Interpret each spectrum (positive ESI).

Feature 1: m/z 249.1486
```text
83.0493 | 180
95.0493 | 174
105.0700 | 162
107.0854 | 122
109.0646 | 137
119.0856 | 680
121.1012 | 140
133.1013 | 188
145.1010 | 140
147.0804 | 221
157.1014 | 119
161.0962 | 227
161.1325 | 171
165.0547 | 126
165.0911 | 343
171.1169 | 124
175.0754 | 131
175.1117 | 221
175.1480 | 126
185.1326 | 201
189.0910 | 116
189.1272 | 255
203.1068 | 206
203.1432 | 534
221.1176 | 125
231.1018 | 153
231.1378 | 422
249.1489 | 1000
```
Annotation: C15H21O3+; most likely C15H20O3 as [M+H]+. No structure assigned. Confidence 0.79. Elutes at 7.6 min.
Peak formulas, by exact mass: 249.1489: C15H21O3+ precursor | 231.1378: C15H19O2+ (loss of H2O) | 221.1176: C13H17O3+ (loss of C2H4) | 203.1432: C14H19O+ (loss of CH2O2) | 203.1068: C13H15O2+ (loss of C2H6O) | 189.1272: C13H17O+ (loss of C2H4O2) | 189.0910: C12H13O2+ (loss of C3H8O) | 185.1326: C14H17+ (loss of CH2O2 + H2O) | 175.1480: C13H19+ (loss of C2H2O3) | 175.1117: C12H15O+ (loss of C3H6O2) | 175.0754: C11H11O2+ (loss of C4H10O) | 171.1169: C13H15+ (loss of C2H6O3) | 165.0911: C10H13O2+ (loss of C5H8O) | 165.0547: C9H9O3+ (loss of C6H12) | 161.1325: C12H17+ (loss of C3H4O3) | 161.0962: C11H13O+ (loss of C4H8O2) | 157.1014: C12H13+ (loss of C3H8O3) | 147.0804: C10H11O+ (loss of C5H10O2) | 145.1010: C11H13+ (loss of C4H8O3) | 133.1013: C10H13+ (loss of C5H8O3) | 121.1012: C9H13+ (loss of C6H8O3) | 119.0856: C9H11+ (loss of C6H10O3) | 109.0646: C7H9O+ (loss of C8H12O2) | 107.0854: C8H11+ (loss of C7H10O3) | 105.0700: C8H9+ (loss of C7H12O3) | 95.0493: C6H7O+ (loss of C9H14O2) | 83.0493: C5H7O+ (loss of C10H14O2)

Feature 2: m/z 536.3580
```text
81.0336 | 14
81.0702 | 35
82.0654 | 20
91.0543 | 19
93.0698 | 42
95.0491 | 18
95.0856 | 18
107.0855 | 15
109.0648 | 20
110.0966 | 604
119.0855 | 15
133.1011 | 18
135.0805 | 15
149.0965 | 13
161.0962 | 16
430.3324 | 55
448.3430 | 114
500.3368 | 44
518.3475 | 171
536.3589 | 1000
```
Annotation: The ion is C30H50NO7+. Confidence 0.99. Elutes at 7.4 min.
Peak formulas, by exact mass: 536.3589: C30H50NO7+ precursor | 518.3475: C30H48NO6+ (loss of H2O) | 500.3368: C30H46NO5+ (loss of 2 H2O) | 448.3430: C27H46NO4+ (loss of C3H4O3) | 430.3324: C27H44NO3+ (loss of C3H6O4) | 110.0966: C7H12N+ | 93.0698: C7H9+ | 81.0702: C6H9+

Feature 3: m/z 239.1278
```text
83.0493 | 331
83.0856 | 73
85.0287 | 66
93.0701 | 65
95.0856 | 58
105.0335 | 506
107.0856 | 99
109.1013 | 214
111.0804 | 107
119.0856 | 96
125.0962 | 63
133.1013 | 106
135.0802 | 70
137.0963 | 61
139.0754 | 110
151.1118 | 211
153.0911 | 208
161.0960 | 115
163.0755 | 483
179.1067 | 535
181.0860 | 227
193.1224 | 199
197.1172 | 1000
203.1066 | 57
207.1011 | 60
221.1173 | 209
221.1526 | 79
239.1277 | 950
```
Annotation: C13H19O4+; most likely C13H18O4 as [M+H]+. No structure assigned. Confidence 0.97. Elutes at 7.6 min.
Peak formulas, by exact mass: 239.1277: C13H19O4+ precursor | 221.1173: C13H17O3+ (loss of H2O) | 207.1011: C12H15O3+ (loss of CH4O) | 203.1066: C13H15O2+ (loss of 2 H2O) | 197.1172: C11H17O3+ (loss of C2H2O) | 193.1224: C12H17O2+ (loss of CH2O2) | 181.0860: C10H13O3+ (loss of C3H6O) | 179.1067: C11H15O2+ (loss of C2H4O2) | 163.0755: C10H11O2+ (loss of C3H8O2) | 161.0960: C11H13O+ (loss of C2H6O3) | 153.0911: C9H13O2+ (loss of C4H6O2) | 151.1118: C10H15O+ (loss of C3H4O3) | 139.0754: C8H11O2+ (loss of C5H8O2) | 137.0963: C9H13O+ (loss of C4H6O3) | 135.0802: C9H11O+ (loss of C4H8O3) | 133.1013: C10H13+ (loss of C3H6O4) | 125.0962: C8H13O+ (loss of C5H6O3) | 119.0856: C9H11+ (loss of C4H8O4) | 111.0804: C7H11O+ (loss of C6H8O3) | 109.1013: C8H13+ (loss of C5H6O4) | 107.0856: C8H11+ (loss of C5H8O4) | 105.0335: C7H5O+ (loss of C6H14O3) | 95.0856: C7H11+ (loss of C6H8O4) | 93.0701: C7H9+ (loss of C6H10O4) | 85.0287: C4H5O2+ (loss of C9H14O2) | 83.0856: C6H11+ (loss of C7H8O4) | 83.0493: C5H7O+ (loss of C8H12O3)

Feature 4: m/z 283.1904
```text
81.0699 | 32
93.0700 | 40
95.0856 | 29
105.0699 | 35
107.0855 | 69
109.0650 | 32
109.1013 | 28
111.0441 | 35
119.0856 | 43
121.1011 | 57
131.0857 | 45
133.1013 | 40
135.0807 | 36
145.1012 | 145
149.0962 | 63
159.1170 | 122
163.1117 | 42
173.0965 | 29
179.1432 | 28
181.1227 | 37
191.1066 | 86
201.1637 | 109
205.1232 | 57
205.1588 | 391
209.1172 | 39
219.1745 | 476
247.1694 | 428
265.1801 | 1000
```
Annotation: C16H27O4+; most likely C16H26O4 as [M+H]+. No structure assigned. Confidence 0.98. Elutes at 7.7 min.
Peak formulas, by exact mass: 265.1801: C16H25O3+ (loss of H2O) | 247.1694: C16H23O2+ (loss of 2 H2O) | 219.1745: C15H23O+ (loss of CH2O2 + H2O) | 205.1588: C14H21O+ (loss of C2H6O3) | 205.1232: C13H17O2+ (loss of C3H10O2) | 201.1637: C15H21+ (loss of CH6O4) | 163.1117: C11H15O+ (loss of C5H12O3) | 149.0962: C10H13O+ (loss of C6H14O3) | 145.1012: C11H13+ (loss of C5H14O4) | 131.0857: C10H11+ (loss of C6H16O4) | 121.1011: C9H13+ (loss of C7H14O4) | 119.0856: C9H11+ (loss of C7H16O4) | 107.0855: C8H11+ (loss of C8H16O4)

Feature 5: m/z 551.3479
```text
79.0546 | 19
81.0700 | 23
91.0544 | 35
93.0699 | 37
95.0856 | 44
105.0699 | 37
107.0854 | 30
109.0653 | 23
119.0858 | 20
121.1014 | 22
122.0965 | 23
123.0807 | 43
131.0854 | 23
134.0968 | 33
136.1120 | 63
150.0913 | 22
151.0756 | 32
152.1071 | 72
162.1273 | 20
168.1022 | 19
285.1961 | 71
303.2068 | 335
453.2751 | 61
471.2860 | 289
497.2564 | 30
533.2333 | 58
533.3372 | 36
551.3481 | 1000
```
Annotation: The ion is C33H47N2O5+. Confidence 0.97. Elutes at 7.6 min.
Peak formulas, by exact mass: 551.3481: C33H47N2O5+ precursor | 533.3372: C33H45N2O4+ (loss of H2O) | 471.2860: C27H39N2O5+ (loss of C6H8) | 453.2751: C27H37N2O4+ (loss of C6H10O) | 303.2068: C18H27N2O2+ | 285.1961: C18H25N2O+ | 168.1022: C9H14NO2+ | 162.1273: C11H16N+ | 152.1071: C9H14NO+ | 151.0756: C9H11O2+ | 150.0913: C9H12NO+ | 136.1120: C9H14N+ | 134.0968: C9H12N+ | 131.0854: C10H11+ | 123.0807: C8H11O+ | 122.0965: C8H12N+ | 121.1014: C9H13+ | 119.0858: C9H11+ | 109.0653: C7H9O+ | 107.0854: C8H11+ | 105.0699: C8H9+ | 95.0856: C7H11+ | 93.0699: C7H9+ | 91.0544: C7H7+ | 81.0700: C6H9+ | 79.0546: C6H7+

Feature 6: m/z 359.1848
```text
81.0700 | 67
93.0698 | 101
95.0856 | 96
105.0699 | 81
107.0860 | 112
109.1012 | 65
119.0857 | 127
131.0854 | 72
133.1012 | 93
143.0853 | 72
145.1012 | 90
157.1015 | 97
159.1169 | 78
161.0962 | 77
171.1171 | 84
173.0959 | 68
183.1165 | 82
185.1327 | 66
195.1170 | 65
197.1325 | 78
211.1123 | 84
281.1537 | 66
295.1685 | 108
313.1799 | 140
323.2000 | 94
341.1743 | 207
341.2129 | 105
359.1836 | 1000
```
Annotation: The ion is C21H27O5+. Confidence 1.00. Elutes at 7.7 min.
Peak formulas, by exact mass: 359.1836: C21H27O5+ precursor | 341.1743: C21H25O4+ (loss of H2O) | 313.1799: C20H25O3+ (loss of CH2O2) | 295.1685: C20H23O2+ (loss of CH2O2 + H2O) | 281.1537: C19H21O2+ (loss of C2H6O3) | 211.1123: C15H15O+ (loss of C6H12O4) | 197.1325: C15H17+ (loss of C6H10O5) | 195.1170: C15H15+ (loss of C6H12O5) | 185.1327: C14H17+ (loss of C7H10O5) | 183.1165: C14H15+ (loss of C7H12O5) | 173.0959: C12H13O+ (loss of C9H14O4) | 171.1171: C13H15+ (loss of C8H12O5) | 161.0962: C11H13O+ (loss of C10H14O4) | 159.1169: C12H15+ | 157.1015: C12H13+ | 145.1012: C11H13+ | 143.0853: C11H11+ | 133.1012: C10H13+ | 131.0854: C10H11+ | 119.0857: C9H11+ | 109.1012: C8H13+ | 107.0860: C8H11+ | 105.0699: C8H9+ | 95.0856: C7H11+ | 93.0698: C7H9+ | 81.0700: C6H9+

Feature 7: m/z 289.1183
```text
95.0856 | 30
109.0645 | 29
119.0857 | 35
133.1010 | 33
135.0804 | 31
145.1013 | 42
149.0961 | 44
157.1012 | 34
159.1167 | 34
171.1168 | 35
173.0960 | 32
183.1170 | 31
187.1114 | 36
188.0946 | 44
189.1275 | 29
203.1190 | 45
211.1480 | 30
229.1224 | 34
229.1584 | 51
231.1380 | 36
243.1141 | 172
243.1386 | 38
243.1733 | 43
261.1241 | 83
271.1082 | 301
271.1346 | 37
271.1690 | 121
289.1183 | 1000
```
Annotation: C15H17N2O4+; most likely C15H16N2O4 as [M+H]+. No structure assigned. Confidence 0.92. Elutes at 7.6 min.
Peak formulas, by exact mass: 289.1183: C15H17N2O4+ precursor | 271.1082: C15H15N2O3+ (loss of H2O) | 261.1241: C14H17N2O3+ (loss of CO) | 203.1190: C12H15N2O+ (loss of C3H2O3) | 189.1275: C13H17O+ (loss of C2N2O3) | 188.0946: C11H12N2O+• | 187.1114: C13H15O+ (loss of C2H2N2O3) | 183.1170: C14H15+ (loss of CH2N2O4) | 173.0960: C12H13O+ (loss of C3H4N2O3) | 171.1168: C13H15+ (loss of C2H2N2O4) | 159.1167: C12H15+ (loss of C3H2N2O4) | 157.1012: C12H13+ (loss of C3H4N2O4) | 149.0961: C10H13O+ (loss of C5H4N2O3) | 145.1013: C11H13+ (loss of C4H4N2O4) | 135.0804: C9H11O+ (loss of C6H6N2O3) | 133.1010: C10H13+ (loss of C5H4N2O4) | 119.0857: C9H11+ (loss of C6H6N2O4) | 109.0645: C7H9O+ (loss of C8H8N2O3) | 95.0856: C7H11+ (loss of C8H6N2O4)

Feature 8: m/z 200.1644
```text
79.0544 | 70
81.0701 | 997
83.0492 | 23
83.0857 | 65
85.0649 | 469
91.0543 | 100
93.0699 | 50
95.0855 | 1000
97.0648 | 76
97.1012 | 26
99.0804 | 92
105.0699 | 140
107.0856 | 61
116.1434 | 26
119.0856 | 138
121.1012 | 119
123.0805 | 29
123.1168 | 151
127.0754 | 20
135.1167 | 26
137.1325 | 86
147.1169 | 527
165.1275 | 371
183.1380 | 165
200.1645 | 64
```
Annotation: The ion is C11H22NO2+. Confidence 0.96. Elutes at 7.7 min.
Peak formulas, by exact mass: 200.1645: C11H22NO2+ precursor | 183.1380: C11H19O2+ (loss of NH3) | 165.1275: C11H17O+ (loss of H2O + NH3) | 147.1169: C11H15+ (loss of 2 H2O + NH3) | 137.1325: C10H17+ (loss of CH5NO2) | 123.1168: C9H15+ (loss of C2H7NO2) | 121.1012: C9H13+ (loss of C2H9NO2) | 119.0856: C9H11+ (loss of C2H11NO2) | 107.0856: C8H11+ (loss of C3H11NO2) | 105.0699: C8H9+ (loss of C3H13NO2) | 99.0804: C6H11O+ (loss of C5H11NO) | 97.0648: C6H9O+ (loss of C5H13NO) | 95.0855: C7H11+ (loss of C4H11NO2) | 93.0699: C7H9+ (loss of C4H13NO2) | 91.0543: C7H7+ (loss of C4H15NO2) | 85.0649: C5H9O+ (loss of C6H13NO) | 83.0857: C6H11+ (loss of C5H11NO2) | 81.0701: C6H9+ (loss of C5H13NO2) | 79.0544: C6H7+ (loss of C5H15NO2)

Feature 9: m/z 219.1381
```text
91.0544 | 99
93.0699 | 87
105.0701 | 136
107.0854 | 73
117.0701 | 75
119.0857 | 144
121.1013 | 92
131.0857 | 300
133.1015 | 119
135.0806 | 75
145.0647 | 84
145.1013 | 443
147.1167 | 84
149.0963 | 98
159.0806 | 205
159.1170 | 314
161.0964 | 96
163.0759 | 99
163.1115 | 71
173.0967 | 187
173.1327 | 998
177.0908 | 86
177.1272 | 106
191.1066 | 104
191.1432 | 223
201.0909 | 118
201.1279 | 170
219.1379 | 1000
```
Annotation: The ion is C14H19O2+. Confidence 1.00. Elutes at 7.4 min.
Peak formulas, by exact mass: 219.1379: C14H19O2+ precursor | 201.1279: C14H17O+ (loss of H2O) | 191.1432: C13H19O+ (loss of CO) | 191.1066: C12H15O2+ (loss of C2H4) | 177.1272: C12H17O+ (loss of C2H2O) | 177.0908: C11H13O2+ (loss of C3H6) | 173.1327: C13H17+ (loss of CH2O2) | 173.0967: C12H13O+ (loss of C2H6O) | 163.1115: C11H15O+ (loss of C3H4O) | 163.0759: C10H11O2+ (loss of C4H8) | 161.0964: C11H13O+ (loss of C3H6O) | 159.1170: C12H15+ (loss of C2H4O2) | 159.0806: C11H11O+ (loss of C3H8O) | 149.0963: C10H13O+ (loss of C4H6O) | 147.1167: C11H15+ (loss of C3H4O2) | 145.1013: C11H13+ (loss of C3H6O2) | 145.0647: C10H9O+ (loss of C4H10O) | 135.0806: C9H11O+ (loss of C5H8O) | 133.1015: C10H13+ (loss of C4H6O2) | 131.0857: C10H11+ (loss of C4H8O2) | 121.1013: C9H13+ (loss of C5H6O2) | 119.0857: C9H11+ (loss of C5H8O2) | 117.0701: C9H9+ (loss of C5H10O2) | 107.0854: C8H11+ (loss of C6H8O2) | 105.0701: C8H9+ (loss of C6H10O2) | 93.0699: C7H9+ (loss of C7H10O2) | 91.0544: C7H7+ (loss of C7H12O2)

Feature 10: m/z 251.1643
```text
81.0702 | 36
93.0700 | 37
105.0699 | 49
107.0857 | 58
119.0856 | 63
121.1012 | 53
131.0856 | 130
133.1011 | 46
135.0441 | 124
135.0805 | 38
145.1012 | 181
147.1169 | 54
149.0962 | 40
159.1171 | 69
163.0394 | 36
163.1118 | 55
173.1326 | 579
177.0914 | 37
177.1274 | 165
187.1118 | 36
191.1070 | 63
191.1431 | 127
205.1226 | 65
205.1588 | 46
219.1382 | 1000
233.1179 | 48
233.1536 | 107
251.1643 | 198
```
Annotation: C15H23O3+; most likely C15H22O3 as [M+H]+. No structure assigned. Confidence 0.91. Elutes at 7.4 min.
Peak formulas, by exact mass: 251.1643: C15H23O3+ precursor | 233.1536: C15H21O2+ (loss of H2O) | 219.1382: C14H19O2+ (loss of CH4O) | 205.1588: C14H21O+ (loss of CH2O2) | 205.1226: C13H17O2+ (loss of C2H6O) | 191.1431: C13H19O+ (loss of C2H4O2) | 191.1070: C12H15O2+ (loss of C3H8O) | 177.1274: C12H17O+ (loss of C3H6O2) | 173.1326: C13H17+ (loss of C2H6O3) | 163.1118: C11H15O+ (loss of C4H8O2) | 159.1171: C12H15+ (loss of C3H8O3) | 149.0962: C10H13O+ (loss of C5H10O2) | 147.1169: C11H15+ (loss of C4H8O3) | 145.1012: C11H13+ (loss of C4H10O3) | 135.0441: C8H7O2+ (loss of C7H16O) | 133.1011: C10H13+ (loss of C5H10O3) | 131.0856: C10H11+ (loss of C5H12O3) | 121.1012: C9H13+ (loss of C6H10O3) | 119.0856: C9H11+ (loss of C6H12O3) | 107.0857: C8H11+ (loss of C7H12O3) | 105.0699: C8H9+ (loss of C7H14O3)

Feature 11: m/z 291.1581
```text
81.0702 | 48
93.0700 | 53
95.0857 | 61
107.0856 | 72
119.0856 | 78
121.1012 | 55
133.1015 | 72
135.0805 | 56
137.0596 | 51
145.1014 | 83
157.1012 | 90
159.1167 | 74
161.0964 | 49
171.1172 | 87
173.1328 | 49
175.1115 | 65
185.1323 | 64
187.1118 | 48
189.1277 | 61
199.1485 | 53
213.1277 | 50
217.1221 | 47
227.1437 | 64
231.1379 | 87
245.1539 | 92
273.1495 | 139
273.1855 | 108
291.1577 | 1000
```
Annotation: The ion is C17H23O4+. Confidence 0.99. Elutes at 7.4 min.
Peak formulas, by exact mass: 291.1577: C17H23O4+ precursor | 273.1495: C17H21O3+ (loss of H2O) | 245.1539: C16H21O2+ (loss of CH2O2) | 231.1379: C15H19O2+ (loss of C2H4O2) | 227.1437: C16H19O+ (loss of CH2O2 + H2O) | 217.1221: C14H17O2+ (loss of C3H6O2) | 213.1277: C15H17O+ (loss of C2H6O3) | 199.1485: C15H19+ (loss of C2H4O4) | 189.1277: C13H17O+ (loss of C4H6O3) | 187.1118: C13H15O+ (loss of C4H8O3) | 185.1323: C14H17+ (loss of C3H6O4) | 175.1115: C12H15O+ (loss of C5H8O3) | 173.1328: C13H17+ (loss of C4H6O4) | 171.1172: C13H15+ (loss of C4H8O4) | 161.0964: C11H13O+ (loss of C6H10O3) | 159.1167: C12H15+ (loss of C5H8O4) | 157.1012: C12H13+ (loss of C5H10O4) | 145.1014: C11H13+ (loss of C6H10O4) | 137.0596: C8H9O2+ (loss of C9H14O2) | 135.0805: C9H11O+ (loss of C8H12O3) | 133.1015: C10H13+ (loss of C7H10O4) | 121.1012: C9H13+ (loss of C8H10O4) | 119.0856: C9H11+ (loss of C8H12O4) | 107.0856: C8H11+ (loss of C9H12O4) | 95.0857: C7H11+ (loss of C10H12O4) | 93.0700: C7H9+ (loss of C10H14O4) | 81.0702: C6H9+

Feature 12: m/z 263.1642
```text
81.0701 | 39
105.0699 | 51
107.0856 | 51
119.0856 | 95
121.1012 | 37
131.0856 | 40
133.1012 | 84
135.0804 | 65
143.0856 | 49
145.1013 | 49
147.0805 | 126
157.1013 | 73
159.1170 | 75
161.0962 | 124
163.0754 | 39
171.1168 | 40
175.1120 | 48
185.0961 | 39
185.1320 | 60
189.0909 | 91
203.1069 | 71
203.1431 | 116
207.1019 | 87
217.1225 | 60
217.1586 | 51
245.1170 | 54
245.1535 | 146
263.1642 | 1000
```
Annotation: Level 3: related to the [M+H]+ ion of Damsin, C=C1C(=O)OC2C1CCC(C)C1CCC(=O)C12C, with +CH2 (+14.0157 Da). (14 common, 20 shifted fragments) Likely C16H22O3, observed as [M+H]+. Treat the relationship as a lead only. Elutes at 7.6 min.
Peak formulas, by exact mass: 263.1642: C16H23O3+ precursor | 245.1535: C16H21O2+ (loss of H2O) | 217.1586: C15H21O+ (loss of CH2O2) | 203.1431: C14H19O+ (loss of C2H4O2) | 203.1069: C13H15O2+ (loss of C3H8O) | 189.0909: C12H13O2+ (loss of C4H10O) | 185.1320: C14H17+ (loss of C2H6O3) | 185.0961: C13H13O+ (loss of C3H10O2) | 175.1120: C12H15O+ (loss of C4H8O2) | 171.1168: C13H15+ (loss of C3H8O3) | 161.0962: C11H13O+ (loss of C5H10O2) | 159.1170: C12H15+ (loss of C4H8O3) | 157.1013: C12H13+ (loss of C4H10O3) | 147.0805: C10H11O+ (loss of C6H12O2) | 145.1013: C11H13+ (loss of C5H10O3) | 143.0856: C11H11+ (loss of C5H12O3) | 135.0804: C9H11O+ (loss of C7H12O2) | 133.1012: C10H13+ (loss of C6H10O3) | 131.0856: C10H11+ (loss of C6H12O3) | 121.1012: C9H13+ (loss of C7H10O3) | 119.0856: C9H11+ (loss of C7H12O3) | 107.0856: C8H11+ (loss of C8H12O3) | 105.0699: C8H9+ (loss of C8H14O3) | 81.0701: C6H9+ (loss of C10H14O3)

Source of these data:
Source given for the study: environmental samples
Acquired on: Q Exactive
Extract: solid phase extraction (PPL), methanol
Material: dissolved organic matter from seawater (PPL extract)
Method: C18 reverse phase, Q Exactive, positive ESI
Study: Lab ETNP 2017 and 2018
Accession: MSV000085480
